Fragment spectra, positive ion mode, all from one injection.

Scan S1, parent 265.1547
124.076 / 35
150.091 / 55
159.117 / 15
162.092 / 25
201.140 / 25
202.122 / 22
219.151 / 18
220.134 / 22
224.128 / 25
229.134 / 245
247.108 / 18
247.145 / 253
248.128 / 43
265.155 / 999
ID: The ion is C14H21N2O3+. Retention 197 s.
Peaks:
  265.155 C14H21N2O3+ (precursor)
  248.128 C14H18NO3+ loss of NH3
  247.145 C14H19N2O2+ loss of H2O
  229.134 C14H17N2O+ loss of 2 H2O
  224.128 C12H18NO3+ loss of C2H3N
  220.134 C13H18NO2+ loss of CH3NO
  202.122 C13H16NO+ loss of CH5NO2
  162.092 C10H12NO+
  159.117 C12H15+
  150.091 C9H12NO+
  124.076 C7H10NO+

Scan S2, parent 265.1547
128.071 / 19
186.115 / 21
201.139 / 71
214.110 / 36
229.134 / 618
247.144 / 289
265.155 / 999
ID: The ion is C14H21N2O3+. Retention 223 s.
Peaks:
  265.155 C14H21N2O3+ (precursor)
  247.144 C14H19N2O2+ loss of H2O
  229.134 C14H17N2O+ loss of 2 H2O
  201.139 C13H17N2+ loss of CH2O2 + H2O

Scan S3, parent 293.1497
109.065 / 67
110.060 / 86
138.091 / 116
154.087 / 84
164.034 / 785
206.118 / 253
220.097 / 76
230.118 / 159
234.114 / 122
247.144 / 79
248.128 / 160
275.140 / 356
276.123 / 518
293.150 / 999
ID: C15H21N2O4+; most likely C15H20N2O4 as [M+H]+. No structure assigned. Retention 272 s.
Candidates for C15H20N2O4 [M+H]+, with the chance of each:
  Bripiodionen, CC(C)C1OC(=C2C(=O)C(CC(N)=O)N=C2O)C=CC1C, p=18%
  Epiderstatin, CC1CC(C)C(O)=NC1=CC(=O)CC1CC(=O)N=C(O)C1, p=5%
  CC1CC(C)C(=O)C(C(=N)CC2CC(=O)NC(=O)C2)C1=O, p=4%
  something else, p=73%
Peaks:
  293.150 C15H21N2O4+ (precursor)
  276.123 C15H18NO4+ loss of NH3
  275.140 C15H19N2O3+ loss of H2O
  248.128 C14H18NO3+ loss of CH3NO
  247.144 C14H19N2O2+ loss of CH2O2
  230.118 C14H16NO2+ loss of CH5NO2
  220.097 C12H14NO3+ loss of C3H7NO
  206.118 C12H16NO2+ loss of C3H5NO2
  164.034 C8H6NO3+
  154.087 C8H12NO2+
  138.091 C8H12NO+
  110.060 C6H8NO+
  109.065 C7H9O+

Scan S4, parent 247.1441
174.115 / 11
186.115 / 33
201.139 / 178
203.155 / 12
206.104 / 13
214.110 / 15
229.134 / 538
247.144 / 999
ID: The ion is C14H19N2O2+. Retention 216 s.
Peaks:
  247.144 C14H19N2O2+ (precursor)
  229.134 C14H17N2O+ loss of H2O
  201.139 C13H17N2+ loss of CH2O2

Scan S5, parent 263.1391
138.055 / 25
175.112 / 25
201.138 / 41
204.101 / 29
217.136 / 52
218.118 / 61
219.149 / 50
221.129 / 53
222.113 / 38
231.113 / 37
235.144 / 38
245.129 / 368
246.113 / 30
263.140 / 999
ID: The ion is C14H19N2O3+. Retention 212 s.
Peaks:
  263.140 C14H19N2O3+ (precursor)
  246.113 C14H16NO3+ loss of NH3
  245.129 C14H17N2O2+ loss of H2O
  235.144 C13H19N2O2+ loss of CO
  231.113 C13H15N2O2+ loss of CH4O
  222.113 C12H16NO3+ loss of C2H3N
  221.129 C12H17N2O2+ loss of C2H2O
  219.149 C13H19N2O+ loss of CO2
  218.118 C13H16NO2+ loss of CH3NO
  204.101 C12H14NO2+ loss of C2H5NO
  201.138 C13H17N2+ loss of CH2O3
  175.112 C12H15O+ loss of C2H4N2O2
  138.055 C7H8NO2+

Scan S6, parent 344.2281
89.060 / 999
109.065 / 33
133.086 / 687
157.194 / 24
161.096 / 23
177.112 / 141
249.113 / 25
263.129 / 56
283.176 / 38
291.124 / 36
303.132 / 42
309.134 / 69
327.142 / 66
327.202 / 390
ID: Best structure, with high confidence: heptaethylene glycol, OCCOCCOCCOCCOCCOCCOCCO (C14H30O8, [M+NH4]+). Retention 203 s.
Candidates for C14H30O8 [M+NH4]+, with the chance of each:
  heptaethylene glycol, OCCOCCOCCOCCOCCOCCOCCO, p=94%
  something else, p=6%
Peaks:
  327.202 C14H31O8+ loss of NH3
  177.112 C8H17O4+
  133.086 C6H13O3+
  89.060 C4H9O2+

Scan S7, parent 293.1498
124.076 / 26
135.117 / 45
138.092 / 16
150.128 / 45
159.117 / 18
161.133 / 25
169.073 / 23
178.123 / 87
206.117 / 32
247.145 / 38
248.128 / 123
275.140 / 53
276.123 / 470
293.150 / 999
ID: C15H21N2O4+; most likely C15H20N2O4 as [M+H]+. No structure assigned. Retention 263 s.
Candidates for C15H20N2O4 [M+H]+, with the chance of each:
  Bripiodionen, CC(C)C1OC(=C2C(=O)C(CC(N)=O)N=C2O)C=CC1C, p=17%
  Epiderstatin, CC1CC(C)C(O)=NC1=CC(=O)CC1CC(=O)N=C(O)C1, p=9%
  something else, p=74%
Peaks:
  293.150 C15H21N2O4+ (precursor)
  276.123 C15H18NO4+ loss of NH3
  275.140 C15H19N2O3+ loss of H2O
  248.128 C14H18NO3+ loss of CH3NO
  247.145 C14H19N2O2+ loss of CH2O2
  206.117 C12H16NO2+ loss of C3H5NO2
  178.123 C11H16NO+
  161.133 C12H17+
  150.128 C10H16N+
  135.117 C10H15+
  124.076 C7H10NO+

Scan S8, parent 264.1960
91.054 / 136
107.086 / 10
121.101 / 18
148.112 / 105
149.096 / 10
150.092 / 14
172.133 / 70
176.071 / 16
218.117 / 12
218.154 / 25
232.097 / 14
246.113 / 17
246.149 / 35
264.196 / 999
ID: The ion is C16H26NO2+. Retention 261 s.
Peaks:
  264.196 C16H26NO2+ (precursor)
  218.154 C14H20NO+ loss of C2H6O
  172.133 C9H18NO2+ loss of C7H8
  150.092 C9H12NO+
  149.096 C10H13O+
  148.112 C10H14N+
  121.101 C9H13+
  107.086 C8H11+
  91.054 C7H7+

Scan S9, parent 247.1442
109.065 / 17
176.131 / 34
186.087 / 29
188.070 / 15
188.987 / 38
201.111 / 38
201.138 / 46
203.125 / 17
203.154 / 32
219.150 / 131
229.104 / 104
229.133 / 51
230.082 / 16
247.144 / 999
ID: The ion is C14H19N2O2+. Retention 189 s.
Peaks:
  247.144 C14H19N2O2+ (precursor)
  219.150 C13H19N2O+ loss of CO
  203.154 C13H19N2+ loss of CO2
  201.138 C13H17N2+ loss of CH2O2
  188.070 C11H10NO2+ loss of C3H9N
  176.131 C11H16N2+•
  109.065 C7H9O+

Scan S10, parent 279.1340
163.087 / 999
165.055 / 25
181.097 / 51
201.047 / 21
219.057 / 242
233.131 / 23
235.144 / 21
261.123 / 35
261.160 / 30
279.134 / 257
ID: Best ion formula, uncertain: C14H19N2O4+. Retention 210 s.
Peaks:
  279.134 C14H19N2O4+ (precursor)
  181.097 C9H13N2O2+ loss of C5H6O2
  163.087 C9H11N2O+

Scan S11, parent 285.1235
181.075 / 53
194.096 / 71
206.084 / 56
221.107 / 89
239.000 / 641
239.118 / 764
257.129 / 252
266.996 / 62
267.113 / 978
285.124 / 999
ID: C16H17N2O3+; most likely C16H16N2O3 as [M+H]+. No structure assigned. Retention 269 s.
Candidates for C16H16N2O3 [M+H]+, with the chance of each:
  Fusarindole E, O=C(c1nccc2c1[nH]c1ccccc12)C(O)CCCO, p=6%
  CC(O)CCc1nc(C(=O)O)cc2c1[nH]c1ccccc12 (in silico), p=4%
  something else, p=90%
Peaks:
  285.124 C16H17N2O3+ (precursor)
  267.113 C16H15N2O2+ loss of H2O
  257.129 C15H17N2O2+ loss of CO
  239.118 C15H15N2O+ loss of CH2O2
  221.107 C15H13N2+ loss of CH2O2 + H2O
  194.096 C14H12N+ loss of C2H5NO3

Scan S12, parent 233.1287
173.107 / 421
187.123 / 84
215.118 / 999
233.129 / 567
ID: The ion is C13H17N2O2+. Retention 256 s.
Peaks:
  233.129 C13H17N2O2+ (precursor)
  215.118 C13H15N2O+ loss of H2O
  187.123 C12H15N2+ loss of CH2O2
  173.107 C11H13N2+ loss of C2H4O2

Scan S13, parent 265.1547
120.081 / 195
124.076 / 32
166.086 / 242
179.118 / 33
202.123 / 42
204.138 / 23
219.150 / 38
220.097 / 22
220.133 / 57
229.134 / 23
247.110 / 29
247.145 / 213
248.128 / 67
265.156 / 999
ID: C14H21N2O3+; most likely C14H20N2O3 as [M+H]+. No structure assigned. Retention 202 s.
Peaks:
  265.156 C14H21N2O3+ (precursor)
  248.128 C14H18NO3+ loss of NH3
  247.145 C14H19N2O2+ loss of H2O
  229.134 C14H17N2O+ loss of 2 H2O
  220.133 C13H18NO2+ loss of CH3NO
  220.097 C12H14NO3+ loss of C2H7N
  204.138 C13H18NO+ loss of CH3NO2
  202.123 C13H16NO+ loss of CH5NO2
  179.118 C10H15N2O+ loss of C4H6O2
  166.086 C9H12NO2+ loss of C5H9NO
  124.076 C7H10NO+
  120.081 C8H10N+

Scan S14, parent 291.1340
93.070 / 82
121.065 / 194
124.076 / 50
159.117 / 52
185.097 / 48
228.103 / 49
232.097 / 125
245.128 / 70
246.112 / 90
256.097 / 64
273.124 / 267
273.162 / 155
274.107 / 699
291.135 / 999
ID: The ion is C15H19N2O4+. Retention 205 s.
Peaks:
  291.135 C15H19N2O4+ (precursor)
  274.107 C15H16NO4+ loss of NH3
  273.124 C15H17N2O3+ loss of H2O
  256.097 C15H14NO3+ loss of H2O + NH3
  246.112 C14H16NO3+ loss of CH3NO
  245.128 C14H17N2O2+ loss of CH2O2
  232.097 C13H14NO3+ loss of C2H5NO
  228.103 C14H14NO2+ loss of CH5NO2
  185.097 C13H13O+
  159.117 C12H15+
  124.076 C7H10NO+
  121.065 C8H9O+
  93.070 C7H9+

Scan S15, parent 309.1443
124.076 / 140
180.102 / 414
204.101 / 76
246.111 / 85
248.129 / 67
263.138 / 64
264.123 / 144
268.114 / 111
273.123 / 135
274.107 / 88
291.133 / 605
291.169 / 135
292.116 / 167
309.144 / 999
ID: The ion is C15H21N2O5+. Retention 193 s.
Peaks:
  309.144 C15H21N2O5+ (precursor)
  291.133 C15H19N2O4+ loss of H2O
  274.107 C15H16NO4+ loss of H2O + NH3
  264.123 C14H18NO4+ loss of CH3NO
  248.129 C14H18NO3+ loss of CH3NO2
  204.101 C12H14NO2+
  180.102 C10H14NO2+
  124.076 C7H10NO+

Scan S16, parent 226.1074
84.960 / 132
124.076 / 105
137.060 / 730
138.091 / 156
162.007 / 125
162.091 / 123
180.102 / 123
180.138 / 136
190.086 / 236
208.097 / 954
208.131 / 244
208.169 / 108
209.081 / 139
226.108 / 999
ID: C11H16NO4+; most likely C11H15NO4 as [M+H]+. No structure assigned. Retention 194 s.
Peaks:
  226.108 C11H16NO4+ (precursor)
  209.081 C11H13O4+ loss of NH3
  208.097 C11H14NO3+ loss of H2O
  190.086 C11H12NO2+ loss of 2 H2O
  180.102 C10H14NO2+ loss of CH2O2
  162.091 C10H12NO+ loss of CH2O2 + H2O
  138.091 C8H12NO+ loss of C3H4O3
  137.060 C8H9O2+ loss of C3H7NO2
  124.076 C7H10NO+

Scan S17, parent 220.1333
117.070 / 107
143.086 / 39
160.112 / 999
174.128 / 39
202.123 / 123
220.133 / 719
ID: The ion is C13H18NO2+. Retention 223 s.
Candidates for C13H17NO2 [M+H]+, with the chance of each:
  methyl (2S,5R)-5-benzylpyrrolidine-2-carboxylate, COC(=O)C1CCC(Cc2ccccc2)N1, p=30%
  methyl 6-phenylpiperidine-2-carboxylate, COC(=O)C1CCCC(c2ccccc2)N1, p=3%
  something else, p=67%
Peaks:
  220.133 C13H18NO2+ (precursor)
  202.123 C13H16NO+ loss of H2O
  160.112 C11H14N+ loss of C2H4O2
  117.070 C9H9+

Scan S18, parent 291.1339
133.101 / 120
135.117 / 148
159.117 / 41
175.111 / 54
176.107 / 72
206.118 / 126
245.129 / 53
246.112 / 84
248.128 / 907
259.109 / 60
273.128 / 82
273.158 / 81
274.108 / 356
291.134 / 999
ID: C15H19N2O4+; most likely C15H18N2O4 as [M+H]+. No structure assigned. Retention 245 s.
Peaks:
  291.134 C15H19N2O4+ (precursor)
  274.108 C15H16NO4+ loss of NH3
  259.109 C14H15N2O3+ loss of CH4O
  248.128 C14H18NO3+ loss of HNCO
  246.112 C14H16NO3+ loss of CH3NO
  245.129 C14H17N2O2+ loss of CH2O2
  206.118 C12H16NO2+ loss of C3H3NO2
  176.107 C11H14NO+
  175.111 C12H15O+
  159.117 C12H15+
  135.117 C10H15+
  133.101 C10H13+

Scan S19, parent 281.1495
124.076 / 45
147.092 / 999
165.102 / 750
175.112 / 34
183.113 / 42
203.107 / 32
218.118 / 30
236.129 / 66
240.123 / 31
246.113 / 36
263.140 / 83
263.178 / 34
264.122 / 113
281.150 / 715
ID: Best ion formula, uncertain: C14H21N2O4+. Retention 218 s.
Peaks:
  281.150 C14H21N2O4+ (precursor)
  236.129 C13H18NO3+ loss of CH3NO
  183.113 C9H15N2O2+ loss of C5H6O2
  165.102 C9H13N2O+
  147.092 C9H11N2+
  124.076 C7H10NO+

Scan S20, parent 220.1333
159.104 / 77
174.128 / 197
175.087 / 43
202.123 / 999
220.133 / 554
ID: C13H18NO2+; most likely C13H17NO2 as [M+H]+. No structure assigned. Retention 207 s.
Peaks:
  220.133 C13H18NO2+ (precursor)
  202.123 C13H16NO+ loss of H2O
  174.128 C12H16N+ loss of CH2O2

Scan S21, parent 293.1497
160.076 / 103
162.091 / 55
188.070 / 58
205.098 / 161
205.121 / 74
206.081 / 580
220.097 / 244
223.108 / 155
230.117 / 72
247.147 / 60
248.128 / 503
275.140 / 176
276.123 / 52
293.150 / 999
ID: The ion is C15H21N2O4+. Retention 278 s.
Peaks:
  293.150 C15H21N2O4+ (precursor)
  276.123 C15H18NO4+ loss of NH3
  275.140 C15H19N2O3+ loss of H2O
  248.128 C14H18NO3+ loss of CH3NO
  230.117 C14H16NO2+ loss of CH5NO2
  223.108 C11H15N2O3+ loss of C4H6O
  220.097 C12H14NO3+ loss of C3H7NO
  206.081 C11H12NO3+ loss of C4H9NO
  205.098 C11H13N2O2+ loss of C4H8O2
  188.070 C11H10NO2+
  162.091 C10H12NO+
  160.076 C10H10NO+

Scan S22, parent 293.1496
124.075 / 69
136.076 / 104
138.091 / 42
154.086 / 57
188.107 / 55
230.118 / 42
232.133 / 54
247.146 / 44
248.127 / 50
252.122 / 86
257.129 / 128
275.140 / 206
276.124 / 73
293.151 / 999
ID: The ion is C15H21N2O4+. Retention 204 s.
Peaks:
  293.151 C15H21N2O4+ (precursor)
  275.140 C15H19N2O3+ loss of H2O
  257.129 C15H17N2O2+ loss of 2 H2O
  248.127 C14H18NO3+ loss of CH3NO
  232.133 C14H18NO2+ loss of CH3NO2
  230.118 C14H16NO2+ loss of CH5NO2
  188.107 C12H14NO+
  154.086 C8H12NO2+
  138.091 C8H12NO+
  136.076 C8H10NO+
  124.075 C7H10NO+

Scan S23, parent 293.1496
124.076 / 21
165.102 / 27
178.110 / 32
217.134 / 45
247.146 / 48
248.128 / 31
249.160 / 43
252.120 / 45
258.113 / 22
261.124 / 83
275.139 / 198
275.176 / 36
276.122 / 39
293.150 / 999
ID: C15H21N2O4+; most likely C15H20N2O4 as [M+H]+. No structure assigned. Retention 216 s.
Candidates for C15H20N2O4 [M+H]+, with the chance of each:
  Epiderstatin, CC1CC(C)C(O)=NC1=CC(=O)CC1CC(=O)N=C(O)C1, p=39%
  Bripiodionen, CC(C)C1OC(=C2C(=O)C(CC(N)=O)N=C2O)C=CC1C, p=20%
  CC1CC(C)C(O)=C(C(=N)CC2CC(=O)NC(=O)C2)C1=O, p=4%
  something else, p=37%
Peaks:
  293.150 C15H21N2O4+ (precursor)
  275.139 C15H19N2O3+ loss of H2O
  261.124 C14H17N2O3+ loss of CH4O
  258.113 C15H16NO3+ loss of H2O + NH3
  249.160 C14H21N2O2+ loss of CO2
  248.128 C14H18NO3+ loss of CH3NO
  217.134 C13H17N2O+ loss of C2H4O3
  178.110 C10H14N2O+•
  165.102 C9H13N2O+
  124.076 C7H10NO+

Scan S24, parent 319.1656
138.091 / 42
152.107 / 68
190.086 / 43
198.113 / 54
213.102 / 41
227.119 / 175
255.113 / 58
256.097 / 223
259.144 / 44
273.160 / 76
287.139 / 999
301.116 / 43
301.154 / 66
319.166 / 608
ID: C17H23N2O4+; most likely C17H22N2O4 as [M+H]+. No structure assigned. Retention 275 s.
Peaks:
  319.166 C17H23N2O4+ (precursor)
  287.139 C16H19N2O3+ loss of CH4O
  273.160 C16H21N2O2+ loss of CH2O2
  259.144 C15H19N2O2+ loss of C2H4O2
  256.097 C15H14NO3+ loss of C2H9NO
  255.113 C15H15N2O2+ loss of C2H8O2
  227.119 C14H15N2O+ loss of C3H8O3
  213.102 C13H13N2O+
  198.113 C10H16NO3+
  190.086 C11H12NO2+
  152.107 C9H14NO+
  138.091 C8H12NO+

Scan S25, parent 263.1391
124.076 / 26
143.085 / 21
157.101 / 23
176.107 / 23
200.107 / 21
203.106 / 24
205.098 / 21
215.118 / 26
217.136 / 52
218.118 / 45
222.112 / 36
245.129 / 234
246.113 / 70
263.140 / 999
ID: The ion is C14H19N2O3+. Retention 205 s.
Peaks:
  263.140 C14H19N2O3+ (precursor)
  246.113 C14H16NO3+ loss of NH3
  245.129 C14H17N2O2+ loss of H2O
  222.112 C12H16NO3+ loss of C2H3N
  218.118 C13H16NO2+ loss of CH3NO
  215.118 C13H15N2O+ loss of CH4O2
  205.098 C11H13N2O2+ loss of C3H6O
  203.106 C13H15O2+ loss of CH4N2O
  200.107 C13H14NO+ loss of CH5NO2
  176.107 C11H14NO+ loss of C3H5NO2
  157.101 C12H13+
  143.085 C11H11+
  124.076 C7H10NO+

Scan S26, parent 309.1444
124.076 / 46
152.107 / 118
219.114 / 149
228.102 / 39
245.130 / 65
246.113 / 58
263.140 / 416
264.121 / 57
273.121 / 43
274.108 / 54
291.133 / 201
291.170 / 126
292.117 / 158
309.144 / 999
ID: The ion is C15H21N2O5+. Retention 211 s.
Peaks:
  309.144 C15H21N2O5+ (precursor)
  292.117 C15H18NO5+ loss of NH3
  291.133 C15H19N2O4+ loss of H2O
  274.108 C15H16NO4+ loss of H2O + NH3
  263.140 C14H19N2O3+ loss of CH2O2
  246.113 C14H16NO3+ loss of CH5NO2
  228.102 C14H14NO2+ loss of CH7NO3
  219.114 C12H15N2O2+ loss of C3H6O3
  152.107 C9H14NO+
  124.076 C7H10NO+

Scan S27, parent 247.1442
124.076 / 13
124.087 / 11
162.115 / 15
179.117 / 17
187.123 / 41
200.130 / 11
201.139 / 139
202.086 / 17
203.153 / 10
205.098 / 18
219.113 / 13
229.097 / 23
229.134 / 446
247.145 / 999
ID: The ion is C14H19N2O2+. Retention 222 s.
Peaks:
  247.145 C14H19N2O2+ (precursor)
  229.134 C14H17N2O+ loss of H2O
  205.098 C11H13N2O2+ loss of C3H6
  201.139 C13H17N2+ loss of CH2O2
  187.123 C12H15N2+ loss of C2H4O2

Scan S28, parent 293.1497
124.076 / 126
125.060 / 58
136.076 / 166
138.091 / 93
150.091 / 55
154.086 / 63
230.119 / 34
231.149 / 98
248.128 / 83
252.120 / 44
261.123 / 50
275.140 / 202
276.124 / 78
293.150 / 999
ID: The ion is C15H21N2O4+. Retention 195 s.
Candidates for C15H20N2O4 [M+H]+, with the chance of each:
  Epiderstatin, CC1CC(C)C(O)=NC1=CC(=O)CC1CC(=O)N=C(O)C1, p=11%
  Bripiodionen, CC(C)C1OC(=C2C(=O)C(CC(N)=O)N=C2O)C=CC1C, p=6%
  something else, p=83%
Peaks:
  293.150 C15H21N2O4+ (precursor)
  276.124 C15H18NO4+ loss of NH3
  275.140 C15H19N2O3+ loss of H2O
  261.123 C14H17N2O3+ loss of CH4O
  248.128 C14H18NO3+ loss of CH3NO
  231.149 C14H19N2O+ loss of CH2O3
  154.086 C8H12NO2+
  150.091 C9H12NO+
  138.091 C8H12NO+
  136.076 C8H10NO+
  125.060 C7H9O2+
  124.076 C7H10NO+

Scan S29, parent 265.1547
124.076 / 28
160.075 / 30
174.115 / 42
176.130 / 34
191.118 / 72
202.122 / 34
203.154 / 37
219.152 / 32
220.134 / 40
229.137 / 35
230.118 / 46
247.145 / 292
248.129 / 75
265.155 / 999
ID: The ion is C14H21N2O3+. Retention 208 s.
Peaks:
  265.155 C14H21N2O3+ (precursor)
  248.129 C14H18NO3+ loss of NH3
  247.145 C14H19N2O2+ loss of H2O
  230.118 C14H16NO2+ loss of H2O + NH3
  220.134 C13H18NO2+ loss of CH3NO
  203.154 C13H19N2+ loss of CH2O3
  202.122 C13H16NO+ loss of CH5NO2
  191.118 C11H15N2O+ loss of C3H6O2
  176.130 C11H16N2+•
  174.115 C11H14N2+•
  160.075 C10H10NO+
  124.076 C7H10NO+

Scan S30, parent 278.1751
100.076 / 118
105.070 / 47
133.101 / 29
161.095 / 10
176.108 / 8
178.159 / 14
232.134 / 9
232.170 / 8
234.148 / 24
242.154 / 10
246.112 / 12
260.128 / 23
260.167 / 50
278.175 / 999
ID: The ion is C16H24NO3+. Retention 229 s.
Peaks:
  278.175 C16H24NO3+ (precursor)
  242.154 C16H20NO+ loss of 2 H2O
  232.170 C15H22NO+ loss of CH2O2
  232.134 C14H18NO2+ loss of C2H6O
  178.159 C12H20N+
  176.108 C11H14NO+
  161.095 C11H13O+
  133.101 C10H13+
  105.070 C8H9+
  100.076 C5H10NO+

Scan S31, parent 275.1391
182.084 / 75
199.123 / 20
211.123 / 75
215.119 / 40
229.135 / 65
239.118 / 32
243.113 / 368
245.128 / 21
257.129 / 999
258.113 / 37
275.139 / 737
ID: The ion is C15H19N2O3+. Retention 244 s.
Peaks:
  275.139 C15H19N2O3+ (precursor)
  257.129 C15H17N2O2+ loss of H2O
  243.113 C14H15N2O2+ loss of CH4O
  229.135 C14H17N2O+ loss of CH2O2
  211.123 C14H15N2+ loss of CH2O2 + H2O

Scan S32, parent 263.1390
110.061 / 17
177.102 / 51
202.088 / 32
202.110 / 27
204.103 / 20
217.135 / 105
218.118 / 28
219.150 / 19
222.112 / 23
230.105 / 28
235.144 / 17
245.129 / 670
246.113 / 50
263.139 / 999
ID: The ion is C14H19N2O3+. Retention 192 s.
Peaks:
  263.139 C14H19N2O3+ (precursor)
  246.113 C14H16NO3+ loss of NH3
  245.129 C14H17N2O2+ loss of H2O
  218.118 C13H16NO2+ loss of CH3NO
  177.102 C10H13N2O+ loss of C4H6O2

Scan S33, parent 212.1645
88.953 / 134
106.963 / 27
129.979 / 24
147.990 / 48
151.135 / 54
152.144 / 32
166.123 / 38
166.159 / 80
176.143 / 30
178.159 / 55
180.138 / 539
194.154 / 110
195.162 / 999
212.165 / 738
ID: The ion is C12H22NO2+. Retention 242 s.
Peaks:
  212.165 C12H22NO2+ (precursor)
  194.154 C12H20NO+ loss of H2O
  180.138 C11H18NO+ loss of CH4O
  166.159 C11H20N+ loss of CH2O2

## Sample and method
Source given for the study: environmental samples
Instrument: Q Exactive
Study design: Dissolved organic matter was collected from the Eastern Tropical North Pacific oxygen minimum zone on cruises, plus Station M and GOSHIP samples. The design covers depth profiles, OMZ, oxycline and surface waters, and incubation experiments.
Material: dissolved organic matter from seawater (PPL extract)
Extract: solid phase extraction (PPL), methanol
Method: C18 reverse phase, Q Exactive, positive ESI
Setting: oxycline
Data set: Lab ETNP 2017 and 2018
